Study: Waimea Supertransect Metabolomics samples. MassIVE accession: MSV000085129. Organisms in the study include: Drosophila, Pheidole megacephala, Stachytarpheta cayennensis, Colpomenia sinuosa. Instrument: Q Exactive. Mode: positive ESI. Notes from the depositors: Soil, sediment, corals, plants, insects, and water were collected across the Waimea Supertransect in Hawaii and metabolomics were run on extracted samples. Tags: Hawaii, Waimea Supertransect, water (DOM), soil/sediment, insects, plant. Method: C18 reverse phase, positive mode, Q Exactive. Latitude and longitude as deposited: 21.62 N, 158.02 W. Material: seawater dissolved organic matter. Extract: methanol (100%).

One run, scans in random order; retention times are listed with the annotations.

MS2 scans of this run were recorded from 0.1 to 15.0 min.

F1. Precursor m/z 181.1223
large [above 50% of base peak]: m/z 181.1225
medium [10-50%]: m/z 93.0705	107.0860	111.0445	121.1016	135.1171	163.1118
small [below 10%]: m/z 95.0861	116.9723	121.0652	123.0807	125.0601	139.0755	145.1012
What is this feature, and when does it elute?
C11H17O2+; most likely C11H16O2 as [M+H]+. No structure assigned. Retention 4.7 min.
Peak assignments: 93.0705 C7H9+ loss of C4H8O2; 95.0861 C7H11+ loss of C4H6O2; 107.0860 C8H11+ loss of C3H6O2; 111.0445 C6H7O2+ loss of C5H10; 121.0652 C8H9O+ loss of C3H8O; 121.1016 C9H13+ loss of C2H4O2; 123.0807 C8H11O+ loss of C3H6O; 125.0601 C7H9O2+ loss of C4H8; 135.1171 C10H15+ loss of CH2O2; 139.0755 C8H11O2+ loss of C3H6; 145.1012 C11H13+ loss of 2 H2O; 163.1118 C11H15O+ loss of H2O; 181.1225 precursor

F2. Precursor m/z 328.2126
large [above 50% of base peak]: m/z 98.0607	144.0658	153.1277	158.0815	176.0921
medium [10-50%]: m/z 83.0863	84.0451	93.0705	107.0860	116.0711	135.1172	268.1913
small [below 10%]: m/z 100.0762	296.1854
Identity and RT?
Composition C17H30NO5+; not identified further. Retention 5.8 min.
Peak assignments: 83.0863 C6H11+; 84.0451 C4H6NO+; 93.0705 C7H9+; 98.0607 C5H8NO+; 100.0762 C5H10NO+; 107.0860 C8H11+; 116.0711 C5H10NO2+; 135.1172 C10H15+; 144.0658 C6H10NO3+; 153.1277 C10H17O+; 158.0815 C7H12NO3+; 176.0921 C7H14NO4+; 268.1913 C15H26NO3+ loss of C2H4O2; 296.1854 C16H26NO4+ loss of CH4O

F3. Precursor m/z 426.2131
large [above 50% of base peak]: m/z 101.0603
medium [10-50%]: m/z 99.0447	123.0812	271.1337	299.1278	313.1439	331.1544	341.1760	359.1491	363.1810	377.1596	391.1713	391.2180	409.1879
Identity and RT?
C21H32NO8+; most likely C21H28O8 as [M+NH4]+. No structure assigned. Retention 4.6 min.
Peak assignments: 99.0447 C5H7O2+; 101.0603 C5H9O2+; 123.0812 C8H11O+; 299.1278 C18H19O4+; 313.1439 C19H21O4+; 331.1544 C19H23O5+ loss of C2H9NO3; 359.1491 C20H23O6+ loss of CH9NO2; 363.1810 C20H27O6+ loss of CH5NO2; 377.1596 C20H25O7+ loss of CH7NO; 409.1879 C21H29O8+ loss of NH3

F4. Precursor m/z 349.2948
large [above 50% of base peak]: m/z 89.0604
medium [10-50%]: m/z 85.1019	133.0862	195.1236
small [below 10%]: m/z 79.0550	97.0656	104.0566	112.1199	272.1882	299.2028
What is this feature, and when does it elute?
C19H41O5+; most likely C19H40O5 as [M+H]+. No structure assigned. Class: Organooxygen compounds. Retention 6.7 min.
Ranked candidates for C19H40O5 [M+H]+: 2-[2-[2-(2-undecoxyethoxy)ethoxy]ethoxy]ethanol, CCCCCCCCCCCOCCOCCOCCOCCO 0.30; 2-[2-[2-[2-(3-methyldecoxy)ethoxy]ethoxy]ethoxy]ethanol, CCCCCCCC(C)CCOCCOCCOCCOCCO 0.06; 2-[2-[2-[2-(2-methyldecoxy)ethoxy]ethoxy]ethoxy]ethanol, CCCCCCCCC(C)COCCOCCOCCOCCO 0.05; 2-[2-[2-[2-(9-methyldecoxy)ethoxy]ethoxy]ethoxy]ethanol, CC(C)CCCCCCCCOCCOCCOCCOCCO 0.04; 2-[2-[2-[2-(4-methyldecoxy)ethoxy]ethoxy]ethoxy]ethanol, CCCCCCC(C)CCCOCCOCCOCCOCCO 0.03; something else 0.52
Peak assignments: 79.0550 C6H7+; 85.1019 C6H13+; 97.0656 C6H9O+; 195.1236 C8H19O5+

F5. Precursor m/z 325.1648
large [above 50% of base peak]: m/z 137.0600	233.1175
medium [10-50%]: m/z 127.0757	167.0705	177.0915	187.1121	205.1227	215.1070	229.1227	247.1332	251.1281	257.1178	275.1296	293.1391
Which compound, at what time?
C17H25O6+; most likely C17H24O6 as [M+H]+. No structure assigned. Retention 4.7 min.
Peak assignments: 127.0757 C7H11O2+; 137.0600 C8H9O2+; 167.0705 C9H11O3+; 177.0915 C11H13O2+; 187.1121 C13H15O+; 205.1227 C13H17O2+; 215.1070 C14H15O2+; 229.1227 C15H17O2+ loss of C2H8O4; 233.1175 C14H17O3+ loss of C3H8O3; 247.1332 C15H19O3+ loss of C2H6O3; 251.1281 C14H19O4+ loss of C3H6O2; 257.1178 C16H17O3+ loss of CH8O3; 275.1296 C16H19O4+ loss of CH6O2; 293.1391 C16H21O5+ loss of CH4O

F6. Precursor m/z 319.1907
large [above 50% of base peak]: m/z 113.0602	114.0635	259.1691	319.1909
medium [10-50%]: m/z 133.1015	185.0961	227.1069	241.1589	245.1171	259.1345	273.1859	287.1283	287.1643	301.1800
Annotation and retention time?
Composition C19H27O4+; not identified further. Retention 5.1 min.
Peak assignments: 113.0602 C6H9O2+; 133.1015 C10H13+; 185.0961 C13H13O+; 241.1589 C17H21O+ loss of C2H6O3; 245.1171 C15H17O3+ loss of C4H10O; 259.1345 C16H19O3+ loss of C3H8O; 259.1691 C17H23O2+ loss of C2H4O2; 273.1859 C18H25O2+ loss of CH2O2; 287.1643 C18H23O3+ loss of CH4O; 301.1800 C19H25O3+ loss of H2O; 319.1909 precursor

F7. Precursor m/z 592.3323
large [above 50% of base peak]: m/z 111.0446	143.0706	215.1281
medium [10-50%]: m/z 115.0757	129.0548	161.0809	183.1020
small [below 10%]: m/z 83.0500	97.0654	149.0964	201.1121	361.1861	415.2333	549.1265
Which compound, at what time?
C28H50NO12+; most likely C28H46O12 as [M+NH4]+. No structure assigned. Retention 6.0 min.
Peak assignments: 83.0500 C5H7O+; 97.0654 C6H9O+; 111.0446 C6H7O2+; 115.0757 C6H11O2+; 129.0548 C6H9O3+; 143.0706 C7H11O3+; 149.0964 C10H13O+; 161.0809 C7H13O4+; 183.1020 C10H15O3+; 201.1121 C10H17O4+; 215.1281 C11H19O4+; 361.1861 C17H29O8+; 415.2333 C21H35O8+

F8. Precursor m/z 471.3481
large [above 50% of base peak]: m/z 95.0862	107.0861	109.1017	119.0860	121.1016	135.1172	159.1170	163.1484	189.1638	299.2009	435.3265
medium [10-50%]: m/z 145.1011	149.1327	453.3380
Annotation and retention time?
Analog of Bufalin (CC12CCC(O)CC1CCC1C2CCC2(C)C(c3ccc(=O)oc3)CCC12O); mass difference +84.0939, +C6H12. (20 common, 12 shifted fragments) That gives C30H46O4 ([M+H]+). The formula is firmer than the structure. Retention 6.2 min.
Peak assignments: 95.0862 C7H11+; 107.0861 C8H11+; 109.1017 C8H13+; 119.0860 C9H11+; 121.1016 C9H13+; 135.1172 C10H15+; 145.1011 C11H13+; 149.1327 C11H17+; 159.1170 C12H15+; 163.1484 C12H19+; 189.1638 C14H21+; 435.3265 C30H43O2+ loss of 2 H2O; 453.3380 C30H45O3+ loss of H2O

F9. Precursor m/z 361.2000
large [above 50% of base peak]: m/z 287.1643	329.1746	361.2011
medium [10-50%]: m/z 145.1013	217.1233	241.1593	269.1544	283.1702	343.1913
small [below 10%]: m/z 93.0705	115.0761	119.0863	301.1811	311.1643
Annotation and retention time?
Composition C21H29O5+; not identified further. Retention 5.4 min.
Peak assignments: 93.0705 C7H9+; 115.0761 C6H11O2+; 119.0863 C9H11+; 145.1013 C11H13+; 217.1233 C14H17O2+; 241.1593 C17H21O+; 269.1544 C18H21O2+ loss of C3H8O3; 283.1702 C19H23O2+ loss of C2H6O3; 287.1643 C18H23O3+ loss of C3H6O2; 301.1811 C19H25O3+ loss of C2H4O2; 311.1643 C20H23O3+ loss of CH6O2; 329.1746 C20H25O4+ loss of CH4O; 343.1913 C21H27O4+ loss of H2O; 361.2011 precursor

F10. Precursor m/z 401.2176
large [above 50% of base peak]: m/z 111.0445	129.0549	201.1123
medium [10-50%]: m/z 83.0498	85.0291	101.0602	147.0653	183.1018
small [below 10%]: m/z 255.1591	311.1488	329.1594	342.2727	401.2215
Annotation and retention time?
Composition C20H33O8+; not identified further. Class: Carboxylic acids and derivatives. Retention 5.3 min.
Peak assignments: 83.0498 C5H7O+; 85.0291 C4H5O2+; 101.0602 C5H9O2+; 111.0445 C6H7O2+; 129.0549 C6H9O3+; 147.0653 C6H11O4+; 183.1018 C10H15O3+; 201.1123 C10H17O4+; 255.1591 C14H23O4+; 329.1594 C16H25O7+ loss of C4H8O; 401.2215 precursor

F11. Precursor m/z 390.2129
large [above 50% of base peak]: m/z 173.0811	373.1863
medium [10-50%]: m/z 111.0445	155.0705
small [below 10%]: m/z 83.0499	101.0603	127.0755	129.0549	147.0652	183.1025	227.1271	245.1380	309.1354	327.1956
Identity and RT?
C18H32NO8+; most likely C18H28O8 as [M+NH4]+. No structure assigned. Class: Carboxylic acids and derivatives. Retention 4.9 min.
Ranked candidates for C18H28O8 [M+NH4]+: O=C1CCCCC(=O)OCCOC(=O)CCCCC(=O)OCCCCO1 (in silico) 0.11; something else 0.89
Peak assignments: 83.0499 C5H7O+; 101.0603 C5H9O2+; 111.0445 C6H7O2+; 129.0549 C6H9O3+; 155.0705 C8H11O3+; 173.0811 C8H13O4+; 183.1025 C10H15O3+; 373.1863 C18H29O8+ loss of NH3

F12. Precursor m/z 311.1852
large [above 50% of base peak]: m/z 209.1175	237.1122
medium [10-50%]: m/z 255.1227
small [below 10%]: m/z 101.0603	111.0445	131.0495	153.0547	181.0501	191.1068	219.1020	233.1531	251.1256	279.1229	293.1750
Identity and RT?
Best ion formula, uncertain: C17H27O5+. Retention 5.1 min.
Peak assignments: 101.0603 C5H9O2+; 111.0445 C6H7O2+; 131.0495 C9H7O+; 153.0547 C8H9O3+; 181.0501 C9H9O4+; 191.1068 C12H15O2+; 209.1175 C12H17O3+; 237.1122 C13H17O4+ loss of C4H10O; 255.1227 C13H19O5+ loss of C4H8; 293.1750 C17H25O4+ loss of H2O

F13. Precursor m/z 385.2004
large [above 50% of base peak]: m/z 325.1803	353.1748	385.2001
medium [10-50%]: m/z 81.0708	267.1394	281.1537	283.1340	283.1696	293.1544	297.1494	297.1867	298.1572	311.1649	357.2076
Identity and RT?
Composition C23H29O5+; not identified further. Retention 5.6 min.
Peak assignments: 81.0708 C6H9+; 267.1394 C18H19O2+; 281.1537 C19H21O2+; 283.1340 C18H19O3+; 283.1696 C19H23O2+; 293.1544 C20H21O2+ loss of C3H8O3; 297.1494 C19H21O3+ loss of C4H8O2; 297.1867 C20H25O2+ loss of C3H4O3; 298.1572 C19H22O3+•; 311.1649 C20H23O3+ loss of C3H6O2; 325.1803 C21H25O3+ loss of C2H4O2; 353.1748 C22H25O4+ loss of CH4O; 357.2076 C22H29O4+ loss of CO; 385.2001 precursor

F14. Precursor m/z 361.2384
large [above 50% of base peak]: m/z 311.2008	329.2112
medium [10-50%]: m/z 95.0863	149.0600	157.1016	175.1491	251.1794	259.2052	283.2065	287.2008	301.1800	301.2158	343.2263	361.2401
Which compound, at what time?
Composition C22H33O4+; not identified further. Retention 6.4 min.
Peak assignments: 95.0863 C7H11+; 149.0600 C9H9O2+; 157.1016 C12H13+; 175.1491 C13H19+; 251.1794 C19H23+; 283.2065 C20H27O+ loss of C2H6O3; 287.2008 C19H27O2+ loss of C3H6O2; 301.1800 C19H25O3+ loss of C3H8O; 301.2158 C20H29O2+ loss of C2H4O2; 311.2008 C21H27O2+ loss of CH6O2; 329.2112 C21H29O3+ loss of CH4O; 343.2263 C22H31O3+ loss of H2O; 361.2401 precursor

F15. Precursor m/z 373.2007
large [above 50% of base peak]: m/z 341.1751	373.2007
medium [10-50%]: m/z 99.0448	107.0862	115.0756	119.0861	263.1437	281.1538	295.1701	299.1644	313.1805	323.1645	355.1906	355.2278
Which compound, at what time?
Composition C22H29O5+; not identified further. Retention 5.4 min.
Peak assignments: 99.0448 C5H7O2+; 107.0862 C8H11+; 115.0756 C6H11O2+; 119.0861 C9H11+; 263.1437 C19H19O+; 281.1538 C19H21O2+ loss of C3H8O3; 295.1701 C20H23O2+ loss of C2H6O3; 299.1644 C19H23O3+ loss of C3H6O2; 313.1805 C20H25O3+ loss of C2H4O2; 323.1645 C21H23O3+ loss of CH6O2; 341.1751 C21H25O4+ loss of CH4O; 355.1906 C22H27O4+ loss of H2O; 373.2007 precursor

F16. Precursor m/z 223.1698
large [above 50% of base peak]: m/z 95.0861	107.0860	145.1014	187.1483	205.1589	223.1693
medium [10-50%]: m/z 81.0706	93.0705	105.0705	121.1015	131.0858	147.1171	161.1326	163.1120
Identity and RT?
C14H23O2+; most likely C14H22O2 as [M+H]+. No structure assigned. Retention 5.2 min.
Peak assignments: 81.0706 C6H9+; 93.0705 C7H9+; 95.0861 C7H11+; 105.0705 C8H9+; 107.0860 C8H11+; 121.1015 C9H13+; 145.1014 C11H13+ loss of C3H10O2; 147.1171 C11H15+ loss of C3H8O2; 161.1326 C12H17+ loss of C2H6O2; 163.1120 C11H15O+ loss of C3H8O; 187.1483 C14H19+ loss of 2 H2O; 205.1589 C14H21O+ loss of H2O; 223.1693 precursor

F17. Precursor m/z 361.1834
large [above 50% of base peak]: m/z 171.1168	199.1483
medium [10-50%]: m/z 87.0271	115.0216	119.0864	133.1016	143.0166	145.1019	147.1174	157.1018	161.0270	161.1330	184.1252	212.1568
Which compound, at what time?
Best ion formula, uncertain: C21H29O3S+. Retention 7.3 min.
Peak assignments: 87.0271 C4H7S+; 115.0216 C5H7OS+; 119.0864 C9H11+; 133.1016 C10H13+; 143.0166 C6H7O2S+; 145.1019 C11H13+; 147.1174 C11H15+; 157.1018 C12H13+; 161.0270 C6H9O3S+; 161.1330 C12H17+; 171.1168 C13H15+; 184.1252 C14H16+•; 199.1483 C15H19+; 212.1568 C16H20+•

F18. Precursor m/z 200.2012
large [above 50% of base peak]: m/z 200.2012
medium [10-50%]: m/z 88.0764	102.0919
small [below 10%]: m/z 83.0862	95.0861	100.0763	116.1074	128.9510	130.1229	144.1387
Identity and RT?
C12H26NO+; most likely C12H25NO as [M+H]+. No structure assigned. Retention 5.7 min.
Ranked candidates for C12H25NO [M+H]+: Dodecanamide, CCCCCCCCCCCC(N)=O 0.44; N,N-Dimethyldecanamide, CCCCCCCCCC(=O)N(C)C 0.05; something else 0.51
Peak assignments: 83.0862 C6H11+; 88.0764 C4H10NO+; 100.0763 C5H10NO+; 102.0919 C5H12NO+ loss of C7H14; 116.1074 C6H14NO+ loss of C6H12; 130.1229 C7H16NO+ loss of C5H10; 200.2012 precursor

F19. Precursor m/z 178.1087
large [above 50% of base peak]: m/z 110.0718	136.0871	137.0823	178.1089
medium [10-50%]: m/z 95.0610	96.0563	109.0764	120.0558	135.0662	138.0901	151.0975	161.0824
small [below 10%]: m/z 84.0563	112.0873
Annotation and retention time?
Composition C8H12N5+; not identified further. Retention 11.0 min.
Peak assignments: 84.0563 C3H6N3+ loss of C5H6N2; 95.0610 C5H7N2+ loss of C3H5N3; 96.0563 C4H6N3+ loss of C4H6N2; 109.0764 C6H9N2+ loss of C2H3N3; 110.0718 C5H8N3+ loss of C3H4N2; 112.0873 C5H10N3+ loss of C3H2N2; 120.0558 C6H6N3+ loss of C2H6N2; 135.0662 C6H7N4+ loss of C2H5N; 136.0871 C7H10N3+ loss of CH2N2; 137.0823 C6H9N4+ loss of C2H3N; 151.0975 C7H11N4+ loss of HCN; 161.0824 C8H9N4+ loss of NH3; 178.1089 precursor

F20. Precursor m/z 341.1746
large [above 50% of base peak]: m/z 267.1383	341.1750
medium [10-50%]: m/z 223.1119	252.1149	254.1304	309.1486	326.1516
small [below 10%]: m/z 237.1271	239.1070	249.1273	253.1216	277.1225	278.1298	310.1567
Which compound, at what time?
Composition C21H25O4+; not identified further. Retention 5.6 min.
Peak assignments: 223.1119 C16H15O+; 237.1271 C17H17O+; 239.1070 C16H15O2+; 249.1273 C18H17O+ loss of C3H8O3; 252.1149 C17H16O2+•; 254.1304 C17H18O2+•; 267.1383 C18H19O2+ loss of C3H6O2; 277.1225 C19H17O2+ loss of C2H8O2; 309.1486 C20H21O3+ loss of CH4O; 326.1516 C20H22O4+•; 341.1750 precursor

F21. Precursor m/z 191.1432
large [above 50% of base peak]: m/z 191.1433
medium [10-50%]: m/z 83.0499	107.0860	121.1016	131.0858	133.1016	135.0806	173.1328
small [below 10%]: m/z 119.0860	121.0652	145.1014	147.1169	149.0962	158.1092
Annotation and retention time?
Composition C13H19O+; not identified further. Retention 5.4 min.
Peak assignments: 83.0499 C5H7O+; 107.0860 C8H11+ loss of C5H8O; 119.0860 C9H11+ loss of C4H8O; 121.0652 C8H9O+ loss of C5H10; 121.1016 C9H13+ loss of C4H6O; 131.0858 C10H11+ loss of C3H8O; 133.1016 C10H13+ loss of C3H6O; 135.0806 C9H11O+ loss of C4H8; 145.1014 C11H13+ loss of C2H6O; 147.1169 C11H15+ loss of C2H4O; 149.0962 C10H13O+ loss of C3H6; 158.1092 C12H14+•; 173.1328 C13H17+ loss of H2O; 191.1433 precursor

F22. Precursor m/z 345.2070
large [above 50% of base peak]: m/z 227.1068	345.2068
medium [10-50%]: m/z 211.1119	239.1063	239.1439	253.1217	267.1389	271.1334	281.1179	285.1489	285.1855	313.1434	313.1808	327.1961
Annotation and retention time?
Composition C21H29O4+; not identified further. Retention 5.2 min.
Peak assignments: 211.1119 C15H15O+; 227.1068 C15H15O2+; 239.1439 C17H19O+; 267.1389 C18H19O2+ loss of C3H10O2; 271.1334 C17H19O3+ loss of C4H10O; 285.1489 C18H21O3+ loss of C3H8O; 285.1855 C19H25O2+ loss of C2H4O2; 313.1808 C20H25O3+ loss of CH4O; 327.1961 C21H27O3+ loss of H2O; 345.2068 precursor

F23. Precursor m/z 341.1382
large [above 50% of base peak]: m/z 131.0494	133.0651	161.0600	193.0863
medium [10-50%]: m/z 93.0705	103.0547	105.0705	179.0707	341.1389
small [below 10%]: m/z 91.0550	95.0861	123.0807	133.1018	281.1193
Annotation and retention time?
Composition C20H21O5+; not identified further. Retention 5.4 min.
Ranked candidates for C20H22O6 [M+H-H2O]+: COc1cc(C=CCOC(=O)C=CC2C=CC(O)=CC2)cc(OC)c1O 0.05; COC(=O)C1=COC(O)C2C1CC(OC(=O)C=Cc1ccccc1)C2C (in silico) 0.05; something else 0.90
Peak assignments: 91.0550 C7H7+; 93.0705 C7H9+; 95.0861 C7H11+; 103.0547 C8H7+; 105.0705 C8H9+; 123.0807 C8H11O+; 131.0494 C9H7O+; 133.0651 C9H9O+; 133.1018 C10H13+; 161.0600 C10H9O2+; 179.0707 C10H11O3+; 193.0863 C11H13O3+; 281.1193 C18H17O3+ loss of C2H4O2; 341.1389 precursor

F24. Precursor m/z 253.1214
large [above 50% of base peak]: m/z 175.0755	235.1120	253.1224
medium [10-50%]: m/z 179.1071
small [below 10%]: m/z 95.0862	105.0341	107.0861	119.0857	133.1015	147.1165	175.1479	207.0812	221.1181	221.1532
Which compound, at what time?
C17H17O2+; most likely C17H16O2 as [M+H]+. No structure assigned. Retention 5.5 min.
Peak assignments: 95.0862 C7H11+; 105.0341 C7H5O+; 107.0861 C8H11+; 119.0857 C9H11+; 133.1015 C10H13+; 175.0755 C11H11O2+ loss of C6H6; 207.0812 C15H11O+ loss of C2H6O; 235.1120 C17H15O+ loss of H2O; 253.1224 precursor

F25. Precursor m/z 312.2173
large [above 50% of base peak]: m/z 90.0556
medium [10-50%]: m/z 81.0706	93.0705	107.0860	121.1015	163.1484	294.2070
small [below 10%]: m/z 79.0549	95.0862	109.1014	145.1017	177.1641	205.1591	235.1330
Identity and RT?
Composition C17H30NO4+; not identified further. Class: Carboxylic acids and derivatives. Retention 5.2 min.
Peak assignments: 79.0549 C6H7+; 81.0706 C6H9+; 90.0556 C3H8NO2+; 93.0705 C7H9+; 95.0862 C7H11+; 107.0860 C8H11+; 109.1014 C8H13+; 121.1015 C9H13+; 145.1017 C11H13+; 163.1484 C12H19+; 177.1641 C13H21+; 205.1591 C14H21O+; 235.1330 C14H19O3+ loss of C3H11NO; 294.2070 C17H28NO3+ loss of H2O

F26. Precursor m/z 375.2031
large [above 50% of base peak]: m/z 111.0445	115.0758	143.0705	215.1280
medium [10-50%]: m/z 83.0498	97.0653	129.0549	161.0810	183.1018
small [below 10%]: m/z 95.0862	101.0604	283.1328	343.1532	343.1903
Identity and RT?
C18H31O8+; most likely C18H30O8 as [M+H]+. No structure assigned. Retention 5.2 min.
Ranked candidates for C18H30O8 [M+H]+: COC(=O)CCCCC(=O)OCCCCOC(=O)CCCCC(=O)OC 0.16; something else 0.84
Peak assignments: 83.0498 C5H7O+; 97.0653 C6H9O+; 111.0445 C6H7O2+; 115.0758 C6H11O2+; 129.0549 C6H9O3+; 143.0705 C7H11O3+; 161.0810 C7H13O4+; 183.1018 C10H15O3+; 215.1280 C11H19O4+

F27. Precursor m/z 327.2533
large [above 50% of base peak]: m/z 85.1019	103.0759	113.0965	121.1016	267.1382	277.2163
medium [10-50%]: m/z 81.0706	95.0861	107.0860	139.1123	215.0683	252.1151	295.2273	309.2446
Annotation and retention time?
C19H35O4+; most likely C19H34O4 as [M+H]+. No structure assigned. Retention 5.3 min.
Peak assignments: 81.0706 C6H9+; 85.1019 C6H13+; 95.0861 C7H11+; 103.0759 C5H11O2+; 107.0860 C8H11+; 113.0965 C7H13O+; 121.1016 C9H13+; 139.1123 C9H15O+; 277.2163 C18H29O2+ loss of CH6O2; 295.2273 C18H31O3+ loss of CH4O; 309.2446 C19H33O3+ loss of H2O

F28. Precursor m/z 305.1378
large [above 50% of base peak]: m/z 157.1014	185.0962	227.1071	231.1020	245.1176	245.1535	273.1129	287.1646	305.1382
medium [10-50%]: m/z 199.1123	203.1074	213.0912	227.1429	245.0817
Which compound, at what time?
Composition C17H21O5+; not identified further. Retention 4.7 min.
Peak assignments: 157.1014 C12H13+; 185.0962 C13H13O+; 199.1123 C14H15O+; 203.1074 C13H15O2+; 213.0912 C14H13O2+ loss of C3H8O3; 227.1071 C15H15O2+ loss of C2H6O3; 227.1429 C16H19O+ loss of CH2O4; 231.1020 C14H15O3+ loss of C3H6O2; 245.0817 C14H13O4+ loss of C3H8O; 245.1176 C15H17O3+ loss of C2H4O2; 273.1129 C16H17O4+ loss of CH4O; 305.1382 precursor

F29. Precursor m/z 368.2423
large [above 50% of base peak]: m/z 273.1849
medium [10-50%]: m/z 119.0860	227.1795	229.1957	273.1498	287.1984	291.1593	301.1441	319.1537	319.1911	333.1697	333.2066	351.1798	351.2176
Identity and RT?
C20H34NO5+; most likely C20H30O5 as [M+NH4]+. No structure assigned. Retention 4.9 min.
Peak assignments: 119.0860 C9H11+; 227.1795 C17H23+; 229.1957 C17H25+; 273.1498 C17H21O3+ loss of C3H13NO2; 273.1849 C18H25O2+ loss of C2H9NO3; 291.1593 C17H23O4+ loss of C3H11NO; 319.1911 C19H27O4+ loss of CH7NO; 333.2066 C20H29O4+ loss of H2O + NH3; 351.2176 C20H31O5+ loss of NH3

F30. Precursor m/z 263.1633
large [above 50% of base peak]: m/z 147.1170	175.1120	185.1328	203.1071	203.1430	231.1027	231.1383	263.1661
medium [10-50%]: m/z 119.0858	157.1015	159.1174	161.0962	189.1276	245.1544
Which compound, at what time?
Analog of Damsin (C=C1C(=O)OC2C1CCC(C)C1CCC(=O)C12C); mass difference +14.0157, +CH2. (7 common, 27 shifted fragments) Likely C16H22O3, observed as [M+H]+. The link is tentative. Retention 5.2 min.
Peak assignments: 119.0858 C9H11+; 147.1170 C11H15+; 157.1015 C12H13+; 159.1174 C12H15+; 161.0962 C11H13O+; 175.1120 C12H15O+ loss of C4H8O2; 185.1328 C14H17+ loss of C2H6O3; 189.1276 C13H17O+ loss of C3H6O2; 203.1071 C13H15O2+ loss of C3H8O; 203.1430 C14H19O+ loss of C2H4O2; 231.1383 C15H19O2+ loss of CH4O; 245.1544 C16H21O2+ loss of H2O; 263.1661 precursor

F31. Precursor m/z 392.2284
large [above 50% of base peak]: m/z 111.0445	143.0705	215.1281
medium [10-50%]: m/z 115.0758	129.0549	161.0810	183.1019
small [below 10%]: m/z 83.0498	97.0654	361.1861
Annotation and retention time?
C18H34NO8+; most likely C18H30O8 as [M+NH4]+. No structure assigned. Retention 5.2 min.
Ranked candidates for C18H30O8 [M+NH4]+: COC(=O)CCCCC(=O)OCCCCOC(=O)CCCCC(=O)OC 0.31; something else 0.69
Peak assignments: 83.0498 C5H7O+; 97.0654 C6H9O+; 111.0445 C6H7O2+; 115.0758 C6H11O2+; 129.0549 C6H9O3+; 143.0705 C7H11O3+; 161.0810 C7H13O4+; 183.1019 C10H15O3+; 215.1281 C11H19O4+; 361.1861 C17H29O8+ loss of CH5N
